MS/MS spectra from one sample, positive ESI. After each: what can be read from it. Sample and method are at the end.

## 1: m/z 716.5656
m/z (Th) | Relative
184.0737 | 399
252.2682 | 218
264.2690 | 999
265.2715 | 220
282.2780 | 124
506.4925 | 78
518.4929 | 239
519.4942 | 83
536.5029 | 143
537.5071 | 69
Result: Level 3: C40H77NO9 | [M+H]+ | HexCer 34:1;O3 or isomer. Observed at 11.1 min.
Peak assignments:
m/z 536.5029 C34H66NO3+
m/z 518.4929 C34H64NO2+
m/z 506.4925 C33H64NO2+
m/z 282.2780 C18H36NO+
m/z 264.2690 C18H34N+
m/z 252.2682 C17H34N+

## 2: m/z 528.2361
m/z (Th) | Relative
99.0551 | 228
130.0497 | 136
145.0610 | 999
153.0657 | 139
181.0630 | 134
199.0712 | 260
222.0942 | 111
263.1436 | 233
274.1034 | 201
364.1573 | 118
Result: C24H38N3O8S+; most likely C24H37N3O8S as [M+H]+. No structure assigned. Likely class: Carboxylic acids and derivatives. Observed at 3.6 min.
Candidates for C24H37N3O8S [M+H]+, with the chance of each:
CC(C)(C)c1cc(S(=O)CC(NC(=O)CCC(N)C(=O)O)C(=O)NCC(=O)O)cc(C(C)(C)C)c1O (in silico): 21%
something else: 79%
Peak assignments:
m/z 364.1573 C19H26NO4S+
m/z 274.1034 C10H16N3O6+
m/z 222.0942 C12H16NOS+
m/z 199.0712 C8H11N2O4+
m/z 153.0657 C7H9N2O2+
m/z 145.0610 C5H9N2O3+
m/z 130.0497 C5H8NO3+
m/z 99.0551 C4H7N2O+

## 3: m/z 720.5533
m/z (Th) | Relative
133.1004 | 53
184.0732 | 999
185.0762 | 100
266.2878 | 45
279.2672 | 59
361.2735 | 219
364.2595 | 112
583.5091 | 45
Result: [M+H]+ of PC 31:0, C39H78NO8P (rule-based lipid annotation). Sum composition; the individual chains are not resolved. Observed at 12.5 min.
Peak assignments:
m/z 364.2595 C18H39NO4P+
m/z 361.2735 C23H37O3+
m/z 279.2672 C19H35O+
m/z 133.1004 C10H13+

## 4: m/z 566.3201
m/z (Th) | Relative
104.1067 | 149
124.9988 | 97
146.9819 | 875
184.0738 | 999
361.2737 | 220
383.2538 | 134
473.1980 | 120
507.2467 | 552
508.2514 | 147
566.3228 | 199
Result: Ion formula C28H50NNaO7P+; adduct and structure open. Observed at 5.6 min.
Peak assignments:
m/z 566.3228 precursor
m/z 507.2467 C25H41NaO7P+ (C3H9N lost)
m/z 146.9819 C2H5NaO4P+
m/z 104.1067 C5H14NO+

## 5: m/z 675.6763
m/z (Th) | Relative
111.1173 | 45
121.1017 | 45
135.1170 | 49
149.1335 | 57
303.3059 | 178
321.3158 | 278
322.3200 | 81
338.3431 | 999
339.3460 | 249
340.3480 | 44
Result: Ion formula C44H87N2O2+; adduct and structure open. Likely class: Fatty Acyls. Observed at 10.6 min.
Peak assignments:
m/z 338.3431 C22H44NO+
m/z 321.3158 C22H41O+
m/z 303.3059 C22H39+
m/z 149.1335 C11H17+
m/z 135.1170 C10H15+
m/z 121.1017 C9H13+
m/z 111.1173 C8H15+

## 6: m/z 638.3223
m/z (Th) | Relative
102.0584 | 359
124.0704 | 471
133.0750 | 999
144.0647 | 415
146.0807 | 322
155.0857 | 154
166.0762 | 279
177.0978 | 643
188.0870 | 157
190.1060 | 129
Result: Formula only (level 4): C36H40FN7O3, [M+H]+. Observed at 3.2 min.
Peak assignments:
m/z 188.0870 C12H11FN+
m/z 177.0978 C5H13N4O3+
m/z 166.0762 C8H9FN3+
m/z 146.0807 C6H12NO3+
m/z 144.0647 C6H10NO3+
m/z 133.0750 C8H9N2+

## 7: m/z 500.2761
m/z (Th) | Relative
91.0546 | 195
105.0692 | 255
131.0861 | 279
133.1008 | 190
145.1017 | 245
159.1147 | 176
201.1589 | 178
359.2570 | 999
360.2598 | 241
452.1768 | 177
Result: Ion formula C25H43NO7P+; adduct and structure open. Observed at 5.1 min.
Peak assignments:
m/z 359.2570 C23H35O3+
m/z 145.1017 C11H13+
m/z 133.1008 C10H13+
m/z 131.0861 C10H11+
m/z 105.0692 C8H9+
m/z 91.0546 C7H7+

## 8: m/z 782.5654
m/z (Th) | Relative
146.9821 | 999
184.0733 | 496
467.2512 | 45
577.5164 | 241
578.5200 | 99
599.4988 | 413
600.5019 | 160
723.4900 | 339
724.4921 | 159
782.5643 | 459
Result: Lipid PC 34:1 (C42H82NO8P, [M+Na]+); chains and positions are not fixed. Observed at 16.3 min.
Peak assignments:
m/z 782.5643 precursor
m/z 723.4900 C39H73NaO8P+ (C3H9N lost)
m/z 467.2512 C23H41NaO6P+
m/z 146.9821 C2H5NaO4P+

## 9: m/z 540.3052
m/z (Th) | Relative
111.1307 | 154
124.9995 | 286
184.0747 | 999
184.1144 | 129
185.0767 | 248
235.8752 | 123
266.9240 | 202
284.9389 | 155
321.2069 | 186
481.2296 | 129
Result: Ion formula C26H48NNaO7P+; adduct and structure open. Another ion of the same compound would help confirm this. Observed at 5.2 min.
Peak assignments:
m/z 481.2296 C23H39NaO7P+ (C3H9N lost)
m/z 321.2069 C19H29O4+

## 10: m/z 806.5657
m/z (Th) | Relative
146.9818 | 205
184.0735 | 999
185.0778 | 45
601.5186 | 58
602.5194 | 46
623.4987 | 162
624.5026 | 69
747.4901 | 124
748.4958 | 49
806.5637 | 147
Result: C46H81NO8P+; most likely C46H80NO8P as [M+H]+. No structure assigned. Likely class: Glycerophospholipids. Observed at 12.5 min.
Peak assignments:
m/z 806.5637 precursor
m/z 747.4901 C43H72O8P+ (C3H9N lost)
m/z 601.5186 C39H69O4+

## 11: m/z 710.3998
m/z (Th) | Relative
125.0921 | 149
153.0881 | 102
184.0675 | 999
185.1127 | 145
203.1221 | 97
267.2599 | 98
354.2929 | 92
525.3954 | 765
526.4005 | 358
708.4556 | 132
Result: [M+H]+ of PS 31:6, C37H60NO10P (rule-based lipid annotation). Sum composition; the individual chains are not resolved. Observed at 8.6 min.

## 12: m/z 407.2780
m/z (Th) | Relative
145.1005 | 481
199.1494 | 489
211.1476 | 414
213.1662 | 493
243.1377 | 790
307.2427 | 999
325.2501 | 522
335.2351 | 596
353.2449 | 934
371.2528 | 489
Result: Ion formula C24H39O5+; adduct and structure open. Observed at 3.7 min.
Candidates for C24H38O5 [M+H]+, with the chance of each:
3-alpha-7-beta-12-keto, CC(CCC(=O)O)C1CCC2C3C(O)CC4CC(O)CCC4(C)C3CC(=O)C12C: 11%
something else: 89%
Peak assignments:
m/z 353.2449 C24H33O2+ (3 H2O lost)
m/z 335.2351 C24H31O+ (H8O4 lost)
m/z 325.2501 C23H33O+ (CH6O4 lost)
m/z 307.2427 C23H31+
m/z 211.1476 C16H19+
m/z 199.1494 C15H19+
m/z 145.1005 C11H13+

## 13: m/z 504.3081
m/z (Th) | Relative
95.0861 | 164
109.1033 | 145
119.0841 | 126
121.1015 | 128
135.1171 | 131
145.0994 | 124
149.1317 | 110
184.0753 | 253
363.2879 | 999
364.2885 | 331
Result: Ion formula C25H47NO7P+; adduct and structure open. Observed at 5.9 min.
Peak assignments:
m/z 363.2879 C23H39O3+
m/z 149.1317 C11H17+
m/z 135.1171 C10H15+
m/z 121.1015 C9H13+
m/z 119.0841 C9H11+
m/z 95.0861 C7H11+

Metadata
Species: Homo sapiens
Instrument: maXis
Sample metadata: method: organic extract, maXis; material: gastrointestinal mucosal biopsy or stool
Dataset: Human dataset
Tags: Human, Gastrointestinal tract
Repository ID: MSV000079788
